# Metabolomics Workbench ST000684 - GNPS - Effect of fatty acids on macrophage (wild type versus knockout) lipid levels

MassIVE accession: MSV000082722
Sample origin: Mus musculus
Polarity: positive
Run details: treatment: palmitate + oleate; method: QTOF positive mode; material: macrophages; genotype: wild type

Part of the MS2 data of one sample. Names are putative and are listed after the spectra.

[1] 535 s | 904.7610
strong, >20%: 904.763 [C55H102NO8+ precursor], 631.493 [C39H67O6+], 605.477 [C37H65O6+], 577.515 [C37H69O4+]. medium, 5-20%: 887.733 [C55H99O8+ (NH3 lost)], 293.210 [C18H29O3+]. weak, <5%: 869.707.
[2] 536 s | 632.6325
strong, >20%: 632.633 [C42H82NO2+ precursor], 264.268 [C18H34N+]. medium, 5-20%: 614.622 [C42H80NO+ (H2O lost)], 282.277 [C18H36NO+]. weak, <5%: 252.268 [C17H34N+], 602.626 [C41H80NO+ (CH2O lost)].
[3] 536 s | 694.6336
strong, >20%: 579.536, 659.595 [C43H79O4+ (H2O + NH3 lost)]. medium, 5-20%: 694.635 [C43H84NO5+ precursor], 395.354.
[4] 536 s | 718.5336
strong, >20%: 603.533, 718.540 [C39H77NO8P+ precursor], 577.518 [C37H69O4+]. medium, 5-20%: 632.632, 397.369 [C25H49O3+], 650.644. weak, <5%: 701.608.
[5] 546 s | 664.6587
strong, >20%: 646.650 [C43H84NO2+ (H2O lost)], 664.658 [C43H86NO3+ precursor], 264.268 [C18H34N+]. medium, 5-20%: 628.640 [C43H82NO+ (2 H2O lost)], 549.488. weak, <5%: 278.284 [C19H36N+], 282.278 [C18H36NO+].
[6] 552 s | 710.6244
strong, >20%: 710.623 [C43H84NO6+ precursor]. medium, 5-20%: 437.363 [C27H49O4+], 411.344 [C25H47O4+], 692.689, 577.516 [C37H69O4+], 409.332 [C25H45O4+]. weak, <5%: 549.487 [C35H65O4+], 439.373, 661.623, 493.416, 643.659, 605.556, 493.440, 675.660, 675.583, 465.394 [C29H53O4+], 439.392, 674.674.
[7] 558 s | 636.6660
strong, >20%: 636.664 [C42H86NO2+ precursor], 618.654 [C42H84NO+ (H2O lost)], 268.300 [C18H38N+]. medium, 5-20%: 368.389 [C24H50NO+], 286.311 [C18H40NO+].
[8] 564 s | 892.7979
strong, >20%: 857.760 [C55H101O6+ (H2O + NH3 lost)], 892.794 [C55H106NO7+ precursor], 601.520, 577.520 [C37H69O4+], 575.502 [C37H67O4+]. medium, 5-20%: 603.534 [C39H71O4+], 839.752 [C55H99O5+ (2 H2O + NH3 lost)], 875.773 [C55H103O7+ (NH3 lost)]. weak, <5%: 593.512 [C37H69O5+].
[9] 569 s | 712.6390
strong, >20%: 712.641 [C43H86NO6+ precursor], 439.378 [C27H51O4+], 495.440 [C31H59O4+]. medium, 5-20%: 467.407 [C29H55O4+], 551.504 [C35H67O4+], 411.350, 579.536. weak, <5%: 523.473 [C33H63O4+], 517.472, 661.701, 677.645.
[10] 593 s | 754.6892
strong, >20%: 754.691 [C46H92NO6+ precursor], 509.456 [C32H61O4+], 481.423 [C30H57O4+], 495.441 [C31H59O4+]. medium, 5-20%: 537.491, 523.473 [C33H63O4+], 551.503 [C35H67O4+]. weak, <5%: 409.384 [C30H49+], 467.407 [C29H55O4+].
[11] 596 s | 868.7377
strong, >20%: 868.742 [C55H98NO6+ precursor], 523.473. medium, 5-20%: 595.473 [C39H63O4+], 623.505 [C41H67O4+], 851.715 [C55H95O6+ (NH3 lost)], 549.489. weak, <5%: 311.237 [C22H31O+], 597.489 [C39H65O4+], 285.236, 313.274 [C19H37O3+].
[12] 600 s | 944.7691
strong, >20%: 944.771 [C61H102NO6+ precursor]. medium, 5-20%: 599.502 [C39H67O4+], 623.501 [C41H67O4+], 671.497 [C45H67O4+], 927.747 [C61H99O6+ (NH3 lost)]. weak, <5%: 313.270, 645.547, 203.177, 269.225 [C20H29+], 287.235 [C20H31O+], 311.236 [C22H31O+], 625.521.

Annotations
1 (904.7610): C55H98O8, [M+NH4]+: TG 52:4;O2 or an isomer (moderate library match). Class: triacylglycerol.
2 (632.6325): Ion formula C42H82NO2+; adduct and structure open. Class: Sphingolipids. Estimated probability 1.00.
3 (694.6336): Ion formula C43H84NO5+; adduct and structure open. Estimated probability 0.97.
4 (718.5336): Ion formula C39H77NO8P+; adduct and structure open. Class: Glycerophospholipids.
5 (664.6587): ceramide; Cer 18:1;O2/25:0; C43H85NO3; [M+H]+.
6 (710.6244): C43H84NO6+; most likely C43H80O6 as [M+NH4]+. No structure assigned. Estimated probability 0.93.
7 (636.6660): Ion formula C42H86NO2+; adduct and structure open.
8 (892.7979): C55H106NO7+; most likely C55H102O7 as [M+NH4]+. No structure assigned. Class: Glycerolipids. Estimated probability 0.99.
9 (712.6390): C43H86NO6+; most likely C43H82O6 as [M+NH4]+. No structure assigned. Class: Glycerolipids.
10 (754.6892): Lipid: TG 43:0 (C46H88O6, [M+NH4]+).
11 (868.7377): Ion formula C55H98NO6+; adduct and structure open. Class: Glycerolipids. Estimated probability 0.99.
12 (944.7691): Level 3: TG 58:10 | C61H98O6 | [M+NH4]+.
